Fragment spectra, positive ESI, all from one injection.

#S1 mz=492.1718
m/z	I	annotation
85.0289	5	C4H5O2+
88.0761	3
89.0798	3
103.0396	3
145.0492	5	C6H9O4+
156.0866	3
161.0593	3
163.0389	33	C9H7O3+
175.0406	3
181.0496	5	C9H9O4+
189.0287	3
189.0545	10	C11H9O3+
193.0493	21	C10H9O4+
201.0534	2
205.0497	4	C11H9O4+
207.0661	4	C11H11O4+
213.0542	5	C13H9O3+
215.0690	5
217.0499	6	C12H9O4+
231.0653	19	C13H11O4+
235.0601	46	C12H11O5+
247.0616	6
249.0750	7	C13H13O5+
259.0600	29	C14H11O5+
277.0707	25
295.0811	100	C14H15O7+
295.1145	5
313.0904	3
326.1290	3
459.1270	3
Call: Likely formula C20H26O13 ([M+NH4]+, ion C20H30NO13+). (p = 0.99). Observed at 2.7 min.

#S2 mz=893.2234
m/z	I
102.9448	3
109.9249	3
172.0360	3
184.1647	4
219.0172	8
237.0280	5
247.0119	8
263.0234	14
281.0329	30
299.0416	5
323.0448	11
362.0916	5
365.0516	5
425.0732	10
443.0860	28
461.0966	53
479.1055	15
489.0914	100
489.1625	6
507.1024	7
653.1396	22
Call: Unknown. Observed at 2.8 min.

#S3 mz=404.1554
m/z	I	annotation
67.0548	1
85.0289	12	C4H5O2+
91.0394	2
91.0546	2
95.0495	10	C6H7O+
97.0287	3
103.0395	2
105.0338	1
119.0494	7	C8H7O+
123.0442	18	C7H7O2+
127.0392	5	C6H7O3+
131.0340	5	C5H7O4+
145.0494	9	C6H9O4+
147.0440	44	C9H7O2+
149.0602	3
161.0597	7	C10H9O2+
165.0547	10	C9H9O3+
175.0389	67	C10H7O3+
177.0544	2
179.0702	17	C10H11O3+
189.0545	55	C11H9O3+
193.0495	48	C10H9O4+
207.0651	100	C11H11O4+
225.0757	95	C11H13O5+
337.0908	1
Call: Likely formula C17H22O10 ([M+NH4]+, ion C17H26NO10+). Class: Prenol lipids. (p = 0.99). Observed at 2.9 min.
Candidates for C17H22O10 [M+NH4]+, with the chance of each: COC(=O)C1=COC(OC2OC(CO)C(O)C(O)C2O)C2C(C=O)=CCC12 (21%); COC(=O)C1=COC(OC2OC(CO)C(O)C(O)C2O)C2C1C=CC21CO1 (in silico) (13%); other (66%)

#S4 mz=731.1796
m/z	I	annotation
163.0386	1
179.0315	1
197.0416	2	C7H10NaO5+
215.0525	2	C7H12NaO6+
315.0828	1
359.0736	3	C16H16NaO8+
377.0840	32	C16H18NaO9+
383.0724	1
495.1265	1
511.1223	2
536.6216	1
539.1172	6
557.1262	14	C25H26NaO13+
667.1652	3	C31H32NaO15+ loss of CH2O2 + H2O
669.1806	2	C31H34NaO15+ loss of CH2O3
685.1729	10	C31H34NaO16+ loss of CH2O2
693.5396	1
695.1608	3
713.1676	18	C32H34NaO17+ loss of H2O
731.1785	100	precursor
Call: Ion formula C32H36NaO18+; adduct and structure open. (p = 1.00). Observed at 3.3 min.

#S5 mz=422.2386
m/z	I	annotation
85.0289	5	C4H5O2+
95.0859	3
97.0652	2
99.0445	7	C5H7O2+
107.0859	4	C8H11+
109.0654	3
109.1014	7	C8H13+
121.1014	12	C9H13+
123.0806	10	C8H11O+
123.1166	3
127.0391	2
127.0754	3
135.0442	2
135.1167	3
137.0961	9	C9H13O+
137.1324	4	C10H17+
145.0496	2
147.1168	10	C11H15+
149.0962	7	C10H13O+
151.0758	4
151.1117	8	C10H15O+
161.1325	17	C12H17+
163.1116	7	C11H15O+
165.1274	14	C11H17O+
169.1219	3
175.0392	3
179.1430	12	C12H19O+
181.1221	12	C11H17O2+
183.1378	4	C11H19O2+
189.1275	18	C13H17O+
193.0495	24	C10H9O4+
207.0651	8	C11H11O4+
207.1379	40	C13H19O2+
225.0757	100	C11H13O5+
225.1484	75	C13H21O3+
243.1590	26	C13H23O4+
Call: Likely formula C19H32O9 ([M+NH4]+, ion C19H36NO9+). (p = 0.94). Observed at 3.3 min.

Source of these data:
Organism: Gardenia jasminoides
Acquired on: Orbitrap Fusion
Material: leaf
Setting: botanical garden, adult live plants
Data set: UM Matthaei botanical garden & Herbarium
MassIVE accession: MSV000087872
